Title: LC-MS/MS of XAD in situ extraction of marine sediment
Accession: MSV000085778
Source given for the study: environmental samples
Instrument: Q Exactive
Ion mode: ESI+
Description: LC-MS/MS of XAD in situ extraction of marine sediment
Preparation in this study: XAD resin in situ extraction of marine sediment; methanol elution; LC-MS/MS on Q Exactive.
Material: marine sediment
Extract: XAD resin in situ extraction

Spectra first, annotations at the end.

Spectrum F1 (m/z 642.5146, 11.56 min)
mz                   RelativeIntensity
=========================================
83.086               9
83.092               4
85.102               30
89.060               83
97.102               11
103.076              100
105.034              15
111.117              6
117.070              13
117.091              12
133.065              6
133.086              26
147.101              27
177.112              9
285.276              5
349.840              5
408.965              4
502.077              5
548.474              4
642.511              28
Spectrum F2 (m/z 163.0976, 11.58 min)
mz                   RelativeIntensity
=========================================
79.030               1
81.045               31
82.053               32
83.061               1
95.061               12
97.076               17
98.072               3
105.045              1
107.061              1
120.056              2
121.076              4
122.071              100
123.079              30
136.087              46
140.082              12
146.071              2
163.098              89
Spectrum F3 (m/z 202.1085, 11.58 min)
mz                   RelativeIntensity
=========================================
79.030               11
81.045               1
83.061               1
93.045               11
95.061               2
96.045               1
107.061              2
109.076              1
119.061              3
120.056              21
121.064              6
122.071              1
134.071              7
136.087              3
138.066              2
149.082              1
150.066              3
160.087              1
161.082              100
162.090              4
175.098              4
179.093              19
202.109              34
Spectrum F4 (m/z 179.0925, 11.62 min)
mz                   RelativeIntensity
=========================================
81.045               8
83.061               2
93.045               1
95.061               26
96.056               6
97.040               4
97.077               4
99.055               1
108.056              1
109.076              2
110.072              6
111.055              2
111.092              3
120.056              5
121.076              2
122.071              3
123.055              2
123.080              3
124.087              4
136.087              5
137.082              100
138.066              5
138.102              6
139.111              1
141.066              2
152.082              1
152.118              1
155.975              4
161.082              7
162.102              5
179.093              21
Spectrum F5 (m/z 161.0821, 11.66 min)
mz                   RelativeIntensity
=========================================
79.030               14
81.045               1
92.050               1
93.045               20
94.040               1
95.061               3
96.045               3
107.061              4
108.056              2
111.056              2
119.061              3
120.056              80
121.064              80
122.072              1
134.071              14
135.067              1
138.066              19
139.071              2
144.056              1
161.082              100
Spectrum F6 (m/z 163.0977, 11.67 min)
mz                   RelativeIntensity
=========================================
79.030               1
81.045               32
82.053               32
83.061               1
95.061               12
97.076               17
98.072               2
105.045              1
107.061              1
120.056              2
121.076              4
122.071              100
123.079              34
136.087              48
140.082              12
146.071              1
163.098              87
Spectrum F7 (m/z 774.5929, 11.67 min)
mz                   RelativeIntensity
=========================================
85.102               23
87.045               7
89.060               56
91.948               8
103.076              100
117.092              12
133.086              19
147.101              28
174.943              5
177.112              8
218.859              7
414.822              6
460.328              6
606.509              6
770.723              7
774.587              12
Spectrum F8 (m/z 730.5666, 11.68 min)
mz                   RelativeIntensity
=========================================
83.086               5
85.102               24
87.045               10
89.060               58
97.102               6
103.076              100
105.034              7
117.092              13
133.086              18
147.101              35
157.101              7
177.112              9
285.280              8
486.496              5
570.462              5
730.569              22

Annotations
F1 (642.5146): C33H72NO10+; most likely C33H68O10 as [M+NH4]+. No structure assigned. Class: Organooxygen compounds.
Peak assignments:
642.511 = C33H72NO10+ precursor
177.112 = C8H17O4+
147.101 = C7H15O3+
133.086 = C6H13O3+
133.065 = C9H9O+
117.091 = C6H13O2+
117.070 = C9H9+
111.117 = C8H15+
105.034 = C7H5O+
103.076 = C5H11O2+
97.102 = C7H13+
89.060 = C4H9O2+
85.102 = C6H13+
83.086 = C6H11+
Possible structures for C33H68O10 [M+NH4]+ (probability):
0.13 CCCCCCCCCCCCCCOCCOCCOCCOCCOCCOCCOCCOCCOCCOC (in silico)
0.87 not listed
F2 (163.0976): Composition C8H11N4+; not identified further. Estimated probability 1.00.
Peak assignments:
163.098 = C8H11N4+ precursor
136.087 = C7H10N3+ (HCN lost)
123.079 = C6H9N3+•
122.071 = C6H8N3+ (C2H3N lost)
97.076 = C5H9N2+ (C3H2N2 lost)
95.061 = C5H7N2+ (C3H4N2 lost)
81.045 = C4H5N2+ (C4H6N2 lost)
F3 (202.1085): Composition C10H12N5+; not identified further.
Peak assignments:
202.109 = C10H12N5+ precursor
175.098 = C9H11N4+ (HCN lost)
161.082 = C8H9N4+ (C2H3N lost)
134.071 = C7H8N3+ (C3H4N2 lost)
120.056 = C6H6N3+ (C4H6N2 lost)
93.045 = C5H5N2+ (C5H7N3 lost)
79.030 = C4H3N2+ (C6H9N3 lost)
F4 (179.0925): Composition C8H11N4O+; not identified further.
Peak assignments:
179.093 = C8H11N4O+ precursor
161.082 = C8H9N4+ (H2O lost)
138.066 = C6H8N3O+ (C2H3N lost)
137.082 = C6H9N4+ (C2H2O lost)
136.087 = C7H10N3+ (HNCO lost)
120.056 = C6H6N3+ (C2H5NO lost)
110.072 = C5H8N3+ (C3H3NO lost)
96.056 = C4H6N3+ (C4H5NO lost)
95.061 = C5H7N2+ (C3H4N2O lost)
81.045 = C4H5N2+ (C4H6N2O lost)
F5 (161.0821): Composition C8H9N4+; not identified further. Estimated probability 1.00.
Peak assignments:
161.082 = C8H9N4+ precursor
134.071 = C7H8N3+ (HCN lost)
121.064 = C6H7N3+•
120.056 = C6H6N3+ (C2H3N lost)
119.061 = C7H7N2+ (CH2N2 lost)
107.061 = C6H7N2+ (C2H2N2 lost)
93.045 = C5H5N2+ (C3H4N2 lost)
79.030 = C4H3N2+ (C4H6N2 lost)
F6 (163.0977): Composition C8H11N4+; not identified further. Estimated probability 1.00.
Peak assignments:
163.098 = C8H11N4+ precursor
136.087 = C7H10N3+ (HCN lost)
123.079 = C6H9N3+•
122.071 = C6H8N3+ (C2H3N lost)
97.076 = C5H9N2+ (C3H2N2 lost)
95.061 = C5H7N2+ (C3H4N2 lost)
81.045 = C4H5N2+ (C4H6N2 lost)
F7 (774.5929): C39H84NO13+; most likely C39H80O13 as [M+NH4]+. No structure assigned. Class: Organooxygen compounds.
Peak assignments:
177.112 = C8H17O4+
147.101 = C7H15O3+
133.086 = C6H13O3+
117.092 = C6H13O2+
103.076 = C5H11O2+
89.060 = C4H9O2+
87.045 = C4H7O2+
85.102 = C6H13+
Possible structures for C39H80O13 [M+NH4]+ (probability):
0.13 CCCCCCCCCCCCCCOCCOCCOCCOCCOCCOCCOCCOCCOCCOCCOCCOCCOC (in silico)
0.87 not listed
F8 (730.5666): C37H80NO12+; most likely C37H76O12 as [M+NH4]+. No structure assigned. Class: Organooxygen compounds. Estimated probability 0.98.
Peak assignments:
730.569 = C37H80NO12+ precursor
285.280 = C18H37O2+
177.112 = C8H17O4+
157.101 = C12H13+
147.101 = C7H15O3+
133.086 = C6H13O3+
117.092 = C6H13O2+
105.034 = C7H5O+
103.076 = C5H11O2+
97.102 = C7H13+
89.060 = C4H9O2+
87.045 = C4H7O2+
85.102 = C6H13+
83.086 = C6H11+
Possible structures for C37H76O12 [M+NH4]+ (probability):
0.13 CCCCCCCCCCCCCCOCCOCCOCCOCCOCCOCCOCCOCCOCCOCCOCCOC (in silico)
0.87 not listed
